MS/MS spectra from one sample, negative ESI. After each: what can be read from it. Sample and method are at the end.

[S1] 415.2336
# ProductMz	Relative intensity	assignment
143.0716	34	C7H11O3-
105.8696	21
97.0664	29	C6H9O-
87.0090	53	C3H3O3-
59.0138	100	C2H3O2-
Assignment: Composition C21H35O8-; not identified further. Confidence 0.98. RT = 5.3 min Collision energy 30.

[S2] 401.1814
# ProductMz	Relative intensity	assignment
233.0938	18
113.0609	19	C6H9O2-
93.9243	19
87.0087	21	C3H3O3-
59.0137	100	C2H3O2-
56.9848	22
Assignment: Composition C19H29O9-; not identified further. Confidence 0.98. RT = 5.3 min Collision energy 30.

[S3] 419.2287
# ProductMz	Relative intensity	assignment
319.7728	13
113.0617	18	C6H9O2-
97.0660	23	C6H9O-
88.1174	12
73.0297	21	C3H5O2-
59.0137	100	C2H3O2-
57.0347	25	C3H5O-
53.0717	13
Assignment: Composition C20H35O9-; not identified further. Confidence 0.94. RT = 5.3 min Collision energy 30.

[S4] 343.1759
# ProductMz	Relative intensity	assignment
120.9664	27
119.9014	20
59.0139	100	C2H3O2-
Assignment: Composition C17H27O7-; not identified further. Confidence 0.92. RT = 5.3 min Collision energy 30.

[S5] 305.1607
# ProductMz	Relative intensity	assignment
155.1518	18
141.0171	62
129.8828	17
113.0608	37	C6H9O2- (C8H16O5 lost)
87.0089	23	C3H3O3-
59.0137	100	C2H3O2-
Assignment: Composition C14H25O7-; not identified further. This ion alone may not settle the call. Confidence 0.91. RT = 5.3 min Collision energy 30.

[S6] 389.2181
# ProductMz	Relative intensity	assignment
196.2250	5
177.2282	5
113.0606	6	C6H9O2-
87.0087	6	C3H3O3-
59.0138	100	C2H3O2-
Assignment: Composition C19H33O8-; not identified further. Confidence 0.95. RT = 5.3 min Collision energy 30.

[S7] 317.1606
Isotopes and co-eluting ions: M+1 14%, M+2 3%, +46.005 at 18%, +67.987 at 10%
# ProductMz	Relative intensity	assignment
317.1624	31	C15H25O7- precursor
257.1430	14
249.9898	13
235.9738	18
199.0427	13
163.1492	13	C12H19- (C3H6O7 lost)
113.0605	24	C6H9O2-
99.0454	56	C5H7O2-
87.0090	31	C3H3O3-
59.0139	100	C2H3O2-
57.0346	25	C3H5O-
Assignment: Composition C15H25O7-; not identified further. Confidence 0.92. RT = 5.3 min Collision energy 30.

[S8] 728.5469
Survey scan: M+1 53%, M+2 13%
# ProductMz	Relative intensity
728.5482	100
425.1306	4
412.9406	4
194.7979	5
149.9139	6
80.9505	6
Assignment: Unassigned. RT = 5.3 min Collision energy 30.

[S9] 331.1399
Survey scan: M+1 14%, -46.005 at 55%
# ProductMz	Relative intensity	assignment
271.1196	18	C13H19O6- (C2H4O2 lost)
87.0451	9	C4H7O2-
87.0090	16	C3H3O3-
59.0138	100	C2H3O2-
54.9394	9
51.9513	8
Assignment: Composition C15H23O8-; not identified further. Confidence 0.99. RT = 5.3 min Collision energy 30.

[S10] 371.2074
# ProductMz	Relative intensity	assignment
87.0091	35	C3H3O3-
62.0147	25
59.0140	100	C2H3O2-
51.0190	23
Assignment: Composition C19H31O7-; not identified further. Confidence 0.96. RT = 5.3 min Collision energy 30.

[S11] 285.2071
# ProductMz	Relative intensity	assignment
285.2078	100	C16H29O4- precursor
267.1969	38	C16H27O3- (H2O lost)
235.8329	26
182.9482	23
121.0298	28	C7H5O2- (C9H24O2 lost)
87.0087	42	C3H3O3- (C13H26O lost)
59.0138	83	C2H3O2-
Assignment: Composition C16H29O4-; not identified further. Confidence 1.00. RT = 5.3 min Collision energy 30.

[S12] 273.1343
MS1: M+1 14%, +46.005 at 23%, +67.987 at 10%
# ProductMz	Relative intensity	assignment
273.1357	100	C13H21O6- precursor
215.0540	19
213.0770	79	C10H13O5- (C3H8O lost)
97.0658	20	C6H9O- (C7H12O5 lost)
87.0089	52	C3H3O3- (C10H18O3 lost)
74.0234	16
59.0138	98	C2H3O2-
57.0346	25	C3H5O-
Assignment: Composition C13H21O6-; not identified further. Confidence 1.00. RT = 5.3 min Collision energy 30.

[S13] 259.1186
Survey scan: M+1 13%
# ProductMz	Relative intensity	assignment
259.1193	100	C12H19O6- precursor
113.0605	16	C6H9O2- (C6H10O4 lost)
99.0451	24	C5H7O2- (C7H12O4 lost)
94.9647	13
87.0088	88	C3H3O3- (C9H16O3 lost)
59.0138	62	C2H3O2-
57.0345	19	C3H5O-
Assignment: Composition C12H19O6-; not identified further. Confidence 1.00. RT = 5.3 min Collision energy 30.

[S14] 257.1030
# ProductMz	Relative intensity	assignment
257.1036	100	C12H17O6- precursor
213.1143	51
153.0918	58	C9H13O2- (C3H4O4 lost)
116.9286	33
111.0451	35	C6H7O2- (C6H10O4 lost)
99.0456	38	C5H7O2- (C7H10O4 lost)
97.0659	48	C6H9O- (C6H8O5 lost)
89.9877	33
87.0090	71	C3H3O3- (C9H14O3 lost)
Assignment: Composition C12H17O6-; not identified further. Confidence 0.93. RT = 5.3 min Collision energy 30.

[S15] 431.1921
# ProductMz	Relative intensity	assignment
378.4469	25
124.0021	24
87.0090	45	C3H3O3-
73.0304	20	C3H5O2-
59.0139	100	C2H3O2-
Assignment: Composition C20H31O10-; not identified further. Confidence 0.91. RT = 5.3 min Collision energy 30.

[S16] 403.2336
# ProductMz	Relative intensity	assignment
349.6549	20
214.9421	17
99.0458	28	C5H7O2-
87.0085	20	C3H3O3-
59.0138	100	C2H3O2-
57.0346	20	C3H5O-
Assignment: Composition C20H35O8-; not identified further. Confidence 0.96. RT = 5.3 min Collision energy 30.

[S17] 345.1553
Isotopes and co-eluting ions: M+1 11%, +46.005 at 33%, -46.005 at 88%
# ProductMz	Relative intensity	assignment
345.1571	38	C16H25O8- precursor
325.2461	18
257.9210	16
189.1591	13
113.0607	20	C6H9O2-
95.0502	14	C6H7O-
87.0086	32	C3H3O3-
82.9620	16
77.0037	14
59.0138	100	C2H3O2-
57.0346	17	C3H5O-
Assignment: Composition C16H25O8-; not identified further. Confidence 0.97. RT = 5.3 min Collision energy 30.

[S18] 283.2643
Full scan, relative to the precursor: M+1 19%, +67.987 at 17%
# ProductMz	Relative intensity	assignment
283.2643	100	C18H35O2- precursor
239.1972	1
239.1653	1
201.0246	1
99.0453	1	C5H7O2- (C13H28 lost)
83.0500	1	C5H7O-
59.0139	1	C2H3O2-
57.0345	1	C3H5O-
Assignment: Ion C18H35O2-, likely [M-H]- of C18H36O2; structure open. Likely class: Fatty Acyls. Confidence 0.96. RT = 5.3 min Collision energy 30.

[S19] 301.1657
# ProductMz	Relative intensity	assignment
301.1663	33	C15H25O6- precursor
201.1391	19
196.8955	21
87.0091	35	C3H3O3-
59.0139	100	C2H3O2-
Assignment: Composition C15H25O6-; not identified further. Confidence 0.94. RT = 5.3 min Collision energy 30.

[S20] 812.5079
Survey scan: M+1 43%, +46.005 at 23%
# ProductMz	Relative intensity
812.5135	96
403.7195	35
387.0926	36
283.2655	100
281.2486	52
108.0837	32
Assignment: No annotation. RT = 5.3 min Collision energy 30.

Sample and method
Organism: Caenorhabditis elegans
Acquired on: Thermo Orbitrap ID-X Tribrid
Preparation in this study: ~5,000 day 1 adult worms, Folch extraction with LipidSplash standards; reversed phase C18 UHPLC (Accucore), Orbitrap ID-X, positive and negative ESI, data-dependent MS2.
Sample metadata: genotype: osm-8(dr170) ptr-23(dr180) double mutant; medium: NGM plates with OP50, 51 mM NaCl; time: day 1 adult; material: whole worms (day 1 adults); method: negative mode lipidomics, C18
Dataset: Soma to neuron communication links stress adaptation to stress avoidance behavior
